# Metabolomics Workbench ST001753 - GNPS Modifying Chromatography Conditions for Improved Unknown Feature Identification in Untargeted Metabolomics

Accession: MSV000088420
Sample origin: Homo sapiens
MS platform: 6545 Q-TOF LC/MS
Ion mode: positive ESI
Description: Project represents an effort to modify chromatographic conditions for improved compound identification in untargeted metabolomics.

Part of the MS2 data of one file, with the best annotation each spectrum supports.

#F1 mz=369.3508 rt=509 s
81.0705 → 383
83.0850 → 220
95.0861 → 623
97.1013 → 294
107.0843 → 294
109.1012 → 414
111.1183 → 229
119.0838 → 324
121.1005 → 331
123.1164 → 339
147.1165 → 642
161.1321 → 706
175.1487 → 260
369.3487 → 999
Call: Ion formula probably C27H45+. Likely class: Steroids and steroid derivatives.
Peaks:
81.0705 C6H9+
83.0850 C6H11+
95.0861 C7H11+
97.1013 C7H13+
107.0843 C8H11+
109.1012 C8H13+
121.1005 C9H13+
123.1164 C9H15+
147.1165 C11H15+
161.1321 C12H17+
175.1487 C13H19+
369.3487 C27H45+ (precursor)

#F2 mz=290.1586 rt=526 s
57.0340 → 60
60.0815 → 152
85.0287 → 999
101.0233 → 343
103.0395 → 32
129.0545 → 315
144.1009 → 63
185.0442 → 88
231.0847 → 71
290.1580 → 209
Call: Lipid: CAR 6:1;O2 (C13H23NO6, [M+H]+).
Peaks:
57.0340 C3H5O+
60.0815 C3H10N+
85.0287 C4H5O2+
101.0233 C4H5O3+
129.0545 C6H9O3+
144.1009 C7H14NO2+
231.0847 C10H15O6+
290.1580 C13H24NO6+ (precursor)

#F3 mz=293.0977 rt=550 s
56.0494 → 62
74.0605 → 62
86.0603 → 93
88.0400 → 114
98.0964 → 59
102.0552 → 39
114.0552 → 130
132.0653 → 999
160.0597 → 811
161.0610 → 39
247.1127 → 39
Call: EDTA, C10H16N2O8, [M+H]+, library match (level 2). SMILES O=C(O)CN(CCN(CC(=O)O)CC(=O)O)CC(=O)O. Class: Organic acids and derivatives / Carboxylic acids and derivatives.
Peaks:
56.0494 C3H6N+
74.0605 C3H8NO+
86.0603 C4H8NO+
88.0400 C3H6NO2+
102.0552 C4H8NO2+
114.0552 C5H8NO2+
132.0653 C5H10NO3+
160.0597 C6H10NO4+ (*CCN(CC(=O)O)CC(=O)O)

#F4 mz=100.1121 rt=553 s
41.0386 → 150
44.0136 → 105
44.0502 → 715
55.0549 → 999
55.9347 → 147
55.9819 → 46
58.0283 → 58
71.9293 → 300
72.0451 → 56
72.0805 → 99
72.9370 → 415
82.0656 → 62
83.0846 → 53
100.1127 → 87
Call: Likely formula C6H13N ([M+H]+, ion C6H14N+).
Peaks:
41.0386 C3H5+
44.0502 C2H6N+
55.0549 C4H7+
72.0805 C4H10N+
83.0846 C6H11+
100.1127 C6H14N+ (precursor)
Ranked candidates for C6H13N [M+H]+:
CC1CCCCN1 0.23
4-Methylpiperidine, CC1CCNCC1 0.06
Hexamethyleneimine, C1CCCNCC1 0.05
Cyclohexylamine, NC1CCCCC1 0.05
something else 0.61

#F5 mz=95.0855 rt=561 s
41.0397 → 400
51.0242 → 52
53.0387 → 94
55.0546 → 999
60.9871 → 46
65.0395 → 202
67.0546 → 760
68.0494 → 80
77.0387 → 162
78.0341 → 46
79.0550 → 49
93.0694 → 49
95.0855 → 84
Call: The ion is C7H11+.
Peaks:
41.0397 C3H5+
53.0387 C4H5+
55.0546 C4H7+
65.0395 C5H5+
67.0546 C5H7+
79.0550 C6H7+
95.0855 C7H11+ (precursor)

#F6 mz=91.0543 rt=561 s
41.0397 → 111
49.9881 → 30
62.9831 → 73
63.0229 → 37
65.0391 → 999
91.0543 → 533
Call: The ion is C7H7+.
Peaks:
41.0397 C3H5+
65.0391 C5H5+
91.0543 C7H7+ (precursor)

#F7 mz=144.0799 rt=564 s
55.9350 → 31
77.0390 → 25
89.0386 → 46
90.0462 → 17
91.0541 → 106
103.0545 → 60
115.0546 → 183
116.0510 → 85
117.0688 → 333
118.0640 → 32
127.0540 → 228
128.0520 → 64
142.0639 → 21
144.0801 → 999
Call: The ion is C10H10N+.
Peaks:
77.0390 C6H5+
89.0386 C7H5+
91.0541 C7H7+
103.0545 C8H7+
115.0546 C9H7+
117.0688 C9H9+
118.0640 C8H8N+
127.0540 C10H7+
144.0801 C10H10N+ (precursor)

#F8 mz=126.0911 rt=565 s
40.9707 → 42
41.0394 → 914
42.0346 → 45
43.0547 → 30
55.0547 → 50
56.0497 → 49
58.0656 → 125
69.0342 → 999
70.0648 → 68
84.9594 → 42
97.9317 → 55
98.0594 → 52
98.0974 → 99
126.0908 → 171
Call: The ion is C7H12NO+.
Peaks:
41.0394 C3H5+
42.0346 C2H4N+
55.0547 C4H7+
56.0497 C3H6N+
58.0656 C3H8N+
69.0342 C4H5O+
70.0648 C4H8N+
98.0594 C5H8NO+
98.0974 C6H12N+
126.0908 C7H12NO+ (precursor)

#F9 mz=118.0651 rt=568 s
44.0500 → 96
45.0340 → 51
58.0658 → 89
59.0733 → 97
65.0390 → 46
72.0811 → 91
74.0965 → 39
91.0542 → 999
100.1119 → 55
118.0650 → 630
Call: The ion is C8H8N+. Likely class: Indoles and derivatives.
Peaks:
65.0390 C5H5+
91.0542 C7H7+
118.0650 C8H8N+ (precursor)

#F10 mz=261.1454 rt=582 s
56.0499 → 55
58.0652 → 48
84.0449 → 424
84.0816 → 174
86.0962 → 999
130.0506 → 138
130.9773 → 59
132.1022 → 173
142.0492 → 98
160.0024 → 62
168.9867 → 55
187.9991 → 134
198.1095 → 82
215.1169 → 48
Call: C11H20N2O5, [M+H]+: gamma-Glutamylleucine or an isomer (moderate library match). CC(C)CC(NC(=O)CCC(N)C(=O)O)C(=O)O. Compound class: Organic acids and derivatives / Carboxylic acids and derivatives.
Peaks:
84.0449 C4H6NO+
86.0962 C5H12N+
130.0506 C5H8NO3+
132.1022 C6H14NO2+
142.0492 C6H8NO3+

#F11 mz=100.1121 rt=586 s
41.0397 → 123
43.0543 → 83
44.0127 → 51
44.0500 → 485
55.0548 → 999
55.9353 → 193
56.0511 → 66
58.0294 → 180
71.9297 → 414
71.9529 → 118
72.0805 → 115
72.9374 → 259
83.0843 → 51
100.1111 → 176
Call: Likely formula C6H13N ([M+H]+, ion C6H14N+).
Peaks:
41.0397 C3H5+
43.0543 C3H7+
44.0500 C2H6N+
55.0548 C4H7+
72.0805 C4H10N+
83.0843 C6H11+
100.1111 C6H14N+ (precursor)
Ranked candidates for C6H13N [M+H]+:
CC1CCCCN1 0.23
4-Methylpiperidine, CC1CCNCC1 0.06
Hexamethyleneimine, C1CCCNCC1 0.05
Cyclohexylamine, NC1CCCCC1 0.05
something else 0.61

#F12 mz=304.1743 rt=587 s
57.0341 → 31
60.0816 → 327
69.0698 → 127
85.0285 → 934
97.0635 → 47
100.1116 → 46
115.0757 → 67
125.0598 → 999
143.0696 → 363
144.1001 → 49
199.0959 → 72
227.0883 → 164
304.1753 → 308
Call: Lipid: CAR 7:1;O2 (C14H25NO6, [M+H]+). The places of the oxygens and of any double bond are not determined.
Peaks:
60.0816 C3H10N+
69.0698 C5H9+
85.0285 C4H5O2+
97.0635 C6H9O+
100.1116 C6H14N+
115.0757 C6H11O2+
125.0598 C7H9O2+
143.0696 C7H11O3+
199.0959 C10H15O4+
304.1753 C14H26NO6+ (precursor)

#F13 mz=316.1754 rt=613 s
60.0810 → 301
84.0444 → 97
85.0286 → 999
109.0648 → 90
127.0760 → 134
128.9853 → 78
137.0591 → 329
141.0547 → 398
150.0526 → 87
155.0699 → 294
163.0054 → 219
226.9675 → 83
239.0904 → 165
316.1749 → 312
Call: CAR 8:2;O2, C15H25NO6, [M+H]+; acylcarnitine by its class-specific fragments.
Peaks:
60.0810 C3H10N+
84.0444 C4H6NO+
85.0286 C4H5O2+
109.0648 C7H9O+
127.0760 C7H11O2+
137.0591 C8H9O2+
141.0547 C7H9O3+
155.0699 C8H11O3+
239.0904 C12H15O5+
316.1749 C15H26NO6+ (precursor)

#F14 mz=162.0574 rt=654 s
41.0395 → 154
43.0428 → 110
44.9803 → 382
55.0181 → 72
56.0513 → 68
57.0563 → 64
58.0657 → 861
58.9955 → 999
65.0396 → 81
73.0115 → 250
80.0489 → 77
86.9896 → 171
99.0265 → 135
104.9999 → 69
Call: Likely formula C6H11NO2S ([M+H]+, ion C6H12NO2S+). Likely class: Carboxylic acids and derivatives.
Peaks:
41.0395 C3H5+
44.9803 CHS+
55.0181 C3H3O+
58.0657 C3H8N+
58.9955 C2H3S+
65.0396 C5H5+
73.0115 C3H5S+
80.0489 C5H6N+
86.9896 C3H3OS+
99.0265 C5H7S+
104.9999 C3H5O2S+
Ranked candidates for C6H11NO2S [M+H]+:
CC1(C)NC(C(=O)O)CS1 0.29
2-ethyl-1,3-thiazolidine-4-carboxylic acid, CCC1NC(C(=O)O)CS1 0.24
6-methylthiomorpholine-3-carboxylic acid, CC1CNC(C(=O)O)CS1 0.04
something else 0.43

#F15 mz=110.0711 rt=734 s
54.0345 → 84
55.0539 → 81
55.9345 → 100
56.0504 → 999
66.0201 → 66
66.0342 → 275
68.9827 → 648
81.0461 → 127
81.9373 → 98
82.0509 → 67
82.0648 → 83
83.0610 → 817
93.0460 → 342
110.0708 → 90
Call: Likely formula C5H7N3 ([M+H]+, ion C5H8N3+).
Peaks:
54.0345 C3H4N+
55.0539 C4H7+
56.0504 C3H6N+
66.0342 C4H4N+
83.0610 C4H7N2+
110.0708 C5H8N3+ (precursor)
Ranked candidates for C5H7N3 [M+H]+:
2-(1H-imidazol-5-yl)ethenamine, NC=Cc1cnc[nH]1 0.13
3,4-diaminopyridine, N=c1cc[nH]cc1N 0.05
something else 0.82

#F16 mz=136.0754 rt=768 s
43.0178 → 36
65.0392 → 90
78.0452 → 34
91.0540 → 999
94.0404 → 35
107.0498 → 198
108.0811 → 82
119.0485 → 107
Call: The ion is C8H10NO+. Likely class: Phenols.
Peaks:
65.0392 C5H5+
91.0540 C7H7+
107.0498 C7H7O+
108.0811 C7H10N+
119.0485 C8H7O+

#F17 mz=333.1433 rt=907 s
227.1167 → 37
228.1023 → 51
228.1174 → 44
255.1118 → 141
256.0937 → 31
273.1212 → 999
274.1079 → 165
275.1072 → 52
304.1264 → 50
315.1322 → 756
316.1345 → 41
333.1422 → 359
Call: The ion is C17H21N2O5+.
Peaks:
228.1023 C14H14NO2+
255.1118 C15H15N2O2+
273.1212 C15H17N2O3+
274.1079 C15H16NO4+
315.1322 C17H19N2O4+
333.1422 C17H21N2O5+ (precursor)
Ranked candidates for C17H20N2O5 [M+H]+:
CC1=C(CCC(=O)O)C(=O)NC1=Cc1[nH]cc(CCC(=O)O)c1C (in silico) 0.06
CCC1=C(C)C(=O)NC1=Cc1[nH]c(C(=O)O)c(CCC(=O)O)c1C 0.05
something else 0.89

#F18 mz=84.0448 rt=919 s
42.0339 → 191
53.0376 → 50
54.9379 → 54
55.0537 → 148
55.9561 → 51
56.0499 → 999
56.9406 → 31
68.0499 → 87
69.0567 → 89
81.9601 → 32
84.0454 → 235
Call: The ion is C4H6NO+.
Peaks:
42.0339 C2H4N+
56.0499 C3H6N+
84.0454 C4H6NO+ (precursor)

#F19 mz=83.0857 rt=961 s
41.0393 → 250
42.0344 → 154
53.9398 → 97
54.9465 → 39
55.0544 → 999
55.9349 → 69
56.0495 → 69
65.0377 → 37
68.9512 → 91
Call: The ion is C6H11+.
Peaks:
41.0393 C3H5+
55.0544 C4H7+

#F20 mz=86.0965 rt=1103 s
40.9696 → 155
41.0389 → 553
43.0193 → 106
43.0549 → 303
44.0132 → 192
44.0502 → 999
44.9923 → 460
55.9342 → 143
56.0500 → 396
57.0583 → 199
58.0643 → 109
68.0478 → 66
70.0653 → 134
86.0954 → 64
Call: Likely formula C5H11N ([M+H]+, ion C5H12N+).
Peaks:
41.0389 C3H5+
43.0549 C3H7+
44.0502 C2H6N+
56.0500 C3H6N+
58.0643 C3H8N+
70.0653 C4H8N+
86.0954 C5H12N+ (precursor)

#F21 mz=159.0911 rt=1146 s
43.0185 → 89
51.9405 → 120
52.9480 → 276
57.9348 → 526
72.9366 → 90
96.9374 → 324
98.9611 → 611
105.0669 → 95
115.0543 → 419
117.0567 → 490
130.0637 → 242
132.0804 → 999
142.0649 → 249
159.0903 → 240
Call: The ion is C10H11N2+. May be an in-source fragment.
Peaks:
115.0543 C9H7+
117.0567 C8H7N+•
130.0637 C9H8N+
132.0804 C9H10N+
142.0649 C10H8N+
159.0903 C10H11N2+ (precursor)

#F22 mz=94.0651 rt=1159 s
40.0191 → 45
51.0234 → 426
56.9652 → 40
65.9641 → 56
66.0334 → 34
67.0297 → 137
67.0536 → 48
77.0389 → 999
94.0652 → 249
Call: The ion is C6H8N+. Likely class: Benzene and substituted derivatives.
Peaks:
40.0191 C2H2N+
51.0234 C4H3+
67.0536 C5H7+
77.0389 C6H5+
94.0652 C6H8N+ (precursor)

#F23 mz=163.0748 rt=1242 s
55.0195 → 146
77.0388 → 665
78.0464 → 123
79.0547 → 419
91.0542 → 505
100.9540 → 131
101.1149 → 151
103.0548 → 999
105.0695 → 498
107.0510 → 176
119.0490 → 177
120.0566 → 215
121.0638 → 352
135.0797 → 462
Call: The ion is C10H11O2+.
Peaks:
77.0388 C6H5+
78.0464 C6H6+•
79.0547 C6H7+
91.0542 C7H7+
103.0548 C8H7+
105.0695 C8H9+
119.0490 C8H7O+
120.0566 C8H8O+•
121.0638 C8H9O+
135.0797 C9H11O+

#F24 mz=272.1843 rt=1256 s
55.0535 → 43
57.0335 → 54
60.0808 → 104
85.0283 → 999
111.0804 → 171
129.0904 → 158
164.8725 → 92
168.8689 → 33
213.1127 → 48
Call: [M+H]+ of CAR 7:1, C14H25NO4 (rule-based lipid annotation).
Peaks:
55.0535 C4H7+
57.0335 C3H5O+
60.0808 C3H10N+
85.0283 C4H5O2+
111.0804 C7H11O+
129.0904 C7H13O2+
213.1127 C11H17O4+

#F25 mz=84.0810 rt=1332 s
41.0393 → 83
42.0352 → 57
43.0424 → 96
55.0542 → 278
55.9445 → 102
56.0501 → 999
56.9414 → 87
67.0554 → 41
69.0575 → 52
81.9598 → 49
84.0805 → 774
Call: Likely formula C5H9N ([M+H]+, ion C5H10N+).
Peaks:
41.0393 C3H5+
55.0542 C4H7+
56.0501 C3H6N+
67.0554 C5H7+
84.0805 C5H10N+ (precursor)
Ranked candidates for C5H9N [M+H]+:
Pentanenitrile, CCCCC#N 0.22
1,2,3,6-Tetrahydropyridine, C1=CCNCC1 0.08
Tetrahydropyridine, C1=CNCCC1 0.03
something else 0.67

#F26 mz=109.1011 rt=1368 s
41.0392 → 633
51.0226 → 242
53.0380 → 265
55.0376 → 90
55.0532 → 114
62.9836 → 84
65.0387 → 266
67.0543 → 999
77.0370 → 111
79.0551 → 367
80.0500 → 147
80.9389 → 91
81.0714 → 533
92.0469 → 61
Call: The ion is C8H13+.
Peaks:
41.0392 C3H5+
51.0226 C4H3+
53.0380 C4H5+
55.0532 C4H7+
65.0387 C5H5+
67.0543 C5H7+
79.0551 C6H7+

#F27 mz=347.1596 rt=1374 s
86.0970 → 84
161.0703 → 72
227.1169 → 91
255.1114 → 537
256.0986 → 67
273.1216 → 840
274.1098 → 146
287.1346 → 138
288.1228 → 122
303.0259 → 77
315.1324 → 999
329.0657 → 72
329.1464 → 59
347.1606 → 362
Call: The ion is C18H23N2O5+.
Peaks:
86.0970 C5H12N+
161.0703 C9H9N2O+
227.1169 C14H15N2O+
255.1114 C15H15N2O2+
273.1216 C15H17N2O3+
274.1098 C18H14N2O+•
288.1228 C16H18NO4+
315.1324 C17H19N2O4+
329.1464 C18H21N2O4+
347.1606 C18H23N2O5+ (precursor)

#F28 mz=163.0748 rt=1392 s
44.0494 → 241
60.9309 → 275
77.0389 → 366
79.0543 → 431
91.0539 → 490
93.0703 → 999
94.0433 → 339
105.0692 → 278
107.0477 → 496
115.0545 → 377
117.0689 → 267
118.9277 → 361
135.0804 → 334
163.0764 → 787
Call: The ion is C10H11O2+.
Peaks:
77.0389 C6H5+
79.0543 C6H7+
91.0539 C7H7+
93.0703 C7H9+
105.0692 C8H9+
107.0477 C7H7O+
115.0545 C9H7+
117.0689 C9H9+
135.0804 C9H11O+
163.0764 C10H11O2+ (precursor)
Ranked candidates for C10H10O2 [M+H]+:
3,6-Dimethyl-2(3H)-benzofuranone, Cc1ccc2c(c1)OC(=O)C2C 0.10
Cc1cc(C)c2c(c1)OC(=O)C2 0.03
4,7-dimethyl-3H-1-benzofuran-2-one, Cc1ccc(C)c2c1CC(=O)O2 0.03
something else 0.84

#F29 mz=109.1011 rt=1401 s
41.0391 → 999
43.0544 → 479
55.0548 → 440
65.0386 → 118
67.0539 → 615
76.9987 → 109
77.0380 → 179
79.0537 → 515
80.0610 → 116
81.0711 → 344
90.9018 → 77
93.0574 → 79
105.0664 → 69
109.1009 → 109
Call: The ion is C8H13+.
Peaks:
41.0391 C3H5+
43.0544 C3H7+
55.0548 C4H7+
65.0386 C5H5+
67.0539 C5H7+
79.0537 C6H7+
109.1009 C8H13+ (precursor)

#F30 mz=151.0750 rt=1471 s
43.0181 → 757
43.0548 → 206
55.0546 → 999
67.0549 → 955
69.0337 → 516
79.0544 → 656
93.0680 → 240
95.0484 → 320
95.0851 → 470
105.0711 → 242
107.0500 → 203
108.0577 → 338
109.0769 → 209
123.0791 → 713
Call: The ion is C9H11O2+.
Peaks:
43.0181 C2H3O+
43.0548 C3H7+
55.0546 C4H7+
67.0549 C5H7+
69.0337 C4H5O+
79.0544 C6H7+
95.0484 C6H7O+
95.0851 C7H11+
107.0500 C7H7O+
108.0577 C7H8O+•
123.0791 C8H11O+

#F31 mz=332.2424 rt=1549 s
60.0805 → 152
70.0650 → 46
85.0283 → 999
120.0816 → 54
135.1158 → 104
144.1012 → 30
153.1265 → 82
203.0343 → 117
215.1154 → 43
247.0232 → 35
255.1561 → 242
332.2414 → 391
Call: acylcarnitine; CAR 10:0;O; C17H33NO5; [M+H]+.
Peaks:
60.0805 C3H10N+
70.0650 C4H8N+
85.0283 C4H5O2+
120.0816 C8H10N+
135.1158 C10H15+
153.1265 C10H17O+
332.2414 C17H34NO5+ (precursor)

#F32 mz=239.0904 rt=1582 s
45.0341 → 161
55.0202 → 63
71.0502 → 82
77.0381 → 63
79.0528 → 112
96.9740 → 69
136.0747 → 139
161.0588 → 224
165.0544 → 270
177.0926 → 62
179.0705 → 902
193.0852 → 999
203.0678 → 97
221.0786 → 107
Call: Likely formula C12H14O5 ([M+H]+, ion C12H15O5+).
Peaks:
45.0341 C2H5O+
71.0502 C4H7O+
77.0381 C6H5+
79.0528 C6H7+
161.0588 C10H9O2+
165.0544 C9H9O3+
179.0705 C10H11O3+
193.0852 C11H13O3+
221.0786 C12H13O4+
Ranked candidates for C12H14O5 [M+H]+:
3-carboxy-4-methyl-5-propylene-2-furanpropanoic acid, CC=Cc1oc(CCC(=O)O)c(C(=O)O)c1C 0.40
3,4-dimethyl-5-carboxyethyl-2-furanacrylic acid, Cc1c(C=CC(=O)O)oc(CCC(=O)O)c1C 0.05
something else 0.55

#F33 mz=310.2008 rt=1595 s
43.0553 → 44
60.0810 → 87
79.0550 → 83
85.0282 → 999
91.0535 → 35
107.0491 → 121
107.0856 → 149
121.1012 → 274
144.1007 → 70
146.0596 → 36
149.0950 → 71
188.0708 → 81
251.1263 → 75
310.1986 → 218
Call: Fragments are those of a acylcarnitine. Mass fits CAR 10:3, C17H27NO4, as [M+H]+.
Peaks:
43.0553 C3H7+
60.0810 C3H10N+
79.0550 C6H7+
85.0282 C4H5O2+
107.0491 C7H7O+
107.0856 C8H11+
121.1012 C9H13+
144.1007 C7H14NO2+
149.0950 C10H13O+
251.1263 C14H19O4+
310.1986 C17H28NO4+ (precursor)
